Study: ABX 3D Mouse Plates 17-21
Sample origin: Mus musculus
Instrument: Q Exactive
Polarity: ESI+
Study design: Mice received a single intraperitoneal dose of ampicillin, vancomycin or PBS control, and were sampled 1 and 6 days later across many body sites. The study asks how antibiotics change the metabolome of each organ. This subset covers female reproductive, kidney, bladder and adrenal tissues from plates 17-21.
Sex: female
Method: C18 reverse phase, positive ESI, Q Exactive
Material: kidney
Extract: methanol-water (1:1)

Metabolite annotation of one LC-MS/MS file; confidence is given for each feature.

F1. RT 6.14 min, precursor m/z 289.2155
289.2152 100 C19H29O2+ (precursor)
119.0855 43 C9H11+
147.1168 41 C11H15+
145.1011 37 C11H13+
105.0699 37 C8H9+
133.1011 36 C10H13+
257.1896 32 C18H25O+ (loss of CH4O)
159.1167 26 C12H15+
91.0541 23 C7H7+
81.0699 21 C6H9+
131.0854 18 C10H11+
173.1326 17 C13H17+
161.1326 14 C12H17+
239.1799 13 C18H23+ (loss of CH6O2)
55.0547 13 C4H7+
107.0855 12 C8H11+
93.0700 12 C7H9+
69.0701 11 C5H9+
Interpretation: The ion is C19H29O2+.

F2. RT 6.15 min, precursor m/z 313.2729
313.2730 100 C19H37O3+ (precursor)
57.0703 45 C4H9+
71.0858 32 C5H11+
85.1012 20 C6H13+
95.0855 17 C7H11+
81.0700 12 C6H9+
109.1012 11 C8H13+
83.0856 10 C6H11+
57.0340 8 C3H5O+
67.0545 7 C5H7+
69.0702 6 C5H9+
97.1011 6 C7H13+
123.1166 5 C9H15+
55.0546 3 C4H7+
215.9567 3
271.9832 3
213.9399 3
257.2475 2
Interpretation: The ion is C19H37O3+. Likely class: Glycerolipids. Possibly formed in the source.

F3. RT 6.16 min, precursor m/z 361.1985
361.1978 100 C19H30NaO5+ (precursor)
343.1876 38 C19H28NaO4+ (loss of H2O)
95.0853 27 C7H11+
67.0544 25 C5H7+
91.0542 24 C7H7+
79.0544 22 C6H7+
119.0856 21 C9H11+
93.0700 19 C7H9+
81.0700 18 C6H9+
275.1253 10 C14H20NaO4+ (loss of C5H10O)
55.0547 9 C4H7+
105.0697 9 C8H9+
133.1009 8 C10H13+
107.0855 8 C8H11+
253.1033 7
69.0701 7 C5H9+
267.8302 7
131.0865 6
Interpretation: Ion C19H30NaO5+, likely [M+Na]+ of C19H30O5; structure open.

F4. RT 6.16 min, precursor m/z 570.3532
184.0732 100 C5H15NO4P+
104.1069 89 C5H14NO+
88.0393 26 C3H6NO2+
86.0964 19 C5H12N+
106.0496 16 C3H8NO3+
98.9841 11 H4O4P+
385.2739 10 C25H37O3+
125.0000 8 C2H6O4P+
67.0545 8 C5H7+
60.0812 5 C3H10N+
105.0698 4 C8H9+
79.0544 4 C6H7+
81.0700 4 C6H9+
91.0540 4
131.0852 3
93.0699 3
185.0759 3
60.0449 2
Interpretation: LPC 22:5, C30H52NO7P, [M+H]+; lysophosphatidylcholine by its class-specific fragments.

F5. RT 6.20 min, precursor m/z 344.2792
203.1275 100 C10H19O4+
125.0958 92 C8H13O+
97.1012 75 C7H13+
277.2162 64 C18H29O2+ (loss of CH9NO2)
107.0854 42 C8H11+
71.0859 32 C5H11+
99.0805 32 C6H11O+
153.0909 30 C9H13O2+
83.0857 28 C6H11+
135.0804 26 C9H11O+
55.0547 20 C4H7+
259.2059 19 C18H27O+ (loss of CH11NO3)
93.0702 13 C7H9+
67.0546 13 C5H7+
291.2314 11 C19H31O2+ (loss of 2 H2O + NH3)
79.0544 9 C6H7+
81.0699 9 C6H9+
157.1227 8 C9H17O2+
Interpretation: The ion is C19H38NO4+. Likely class: Fatty Acyls.

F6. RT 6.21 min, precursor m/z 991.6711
104.1069 100 C5H14NO+
184.0731 99 C5H15NO4P+
496.3391 39 C24H51NO7P+
86.0964 19 C5H12N+
478.3290 6 C24H49NO6P+
125.0000 6 C2H6O4P+
497.3449 4
60.0811 3
Interpretation: The ion is C48H101N2O14P2+. Likely class: Glycerophospholipids.

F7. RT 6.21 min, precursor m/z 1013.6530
104.1069 100 C5H14NO+
518.3207 24 C24H50NNaO7P+
459.2476 21
86.0964 11 C5H12N+
146.9816 10 C2H5NaO4P+
Interpretation: The ion is C48H100N2NaO14P2+. Likely class: Glycerophospholipids.

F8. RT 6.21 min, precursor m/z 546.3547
184.0732 100 C5H15NO4P+
104.1069 80 C5H14NO+
86.0965 21 C5H12N+
124.9997 7 C2H6O4P+
546.3549 6 C28H53NO7P+ (precursor)
88.0393 6 C3H6NO2+
60.0812 6 C3H10N+
106.0499 3
528.3445 3
185.0762 2
81.0700 2
Interpretation: Level 3: LPC 20:3 | C28H52NO7P | [M+H]+.

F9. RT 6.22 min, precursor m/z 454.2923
313.2729 100 C19H37O3+
62.0605 29 C2H8NO+
282.2792 13 C18H36NO+
314.2758 13
71.0857 12 C5H11+
57.0703 11 C4H9+
95.0855 8 C7H11+
104.1070 7
155.0103 7 C3H8O5P+
81.0701 7 C6H9+
85.1013 6 C6H13+
109.1008 3
184.0728 3
83.0854 2
244.1373 2
86.0965 2
Interpretation: Fragments are those of a lysophosphatidylethanolamine. Mass fits LPE 16:0, C21H44NO7P, as [M+H]+.

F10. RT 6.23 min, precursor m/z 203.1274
125.0960 100 C8H13O+ (loss of C2H6O3)
97.1012 82 C7H13+
107.0854 26 C8H11+ (loss of C2H8O4)
55.0547 26 C4H7+
83.0855 24 C6H11+
135.0800 17 C9H11O+ (loss of CH8O3)
203.1271 16 C10H19O4+ (precursor)
153.0907 13 C9H13O2+ (loss of CH6O2)
67.0544 10 C5H7+
111.9681 9
79.0544 9 C6H7+
81.0701 6 C6H9+
93.0699 5 C7H9+
91.0541 4 C7H7+
69.0700 4
105.0699 4
171.1015 3
112.9670 3
Interpretation: The ion is C10H19O4+. Possibly formed in the source.

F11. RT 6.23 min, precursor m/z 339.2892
339.2891 100 C21H39O3+ (precursor)
69.0702 57 C5H9+
83.0855 50 C6H11+
95.0855 41 C7H11+
81.0700 32 C6H9+
97.1013 30 C7H13+
67.0546 25 C5H7+
55.0547 24 C4H7+
57.0703 23 C4H9+
121.1012 22 C9H13+
93.0697 20 C7H9+
109.1013 19 C8H13+
57.0339 19 C3H5O+
135.1162 18 C10H15+
149.1323 13 C11H17+
79.0546 12 C6H7+
71.0859 10 C5H11+
107.0856 10 C8H11+
Interpretation: Ion C21H39O3+, likely [M+H-H2O]+ of C21H40O4; structure open. Likely class: Glycerolipids.

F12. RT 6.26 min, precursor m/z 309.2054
121.0647 100 C8H9O+
149.0597 44 C9H9O2+
93.0699 36 C7H9+
107.0490 32 C7H7O+
277.2158 28
79.0544 28 C6H7+
95.0855 27 C7H11+
71.0858 25 C5H11+
67.0545 25 C5H7+
151.1117 23 C10H15O+
99.0804 21 C6H11O+
81.0700 18 C6H9+
105.0699 17 C8H9+
107.0855 14 C8H11+
309.2065 14 C18H29O4+ (precursor)
135.1166 14 C10H15+
55.0183 12 C3H3O+
125.0960 12 C8H13O+
Interpretation: Ion formula probably C18H29O4+. This ion alone may not settle the call.
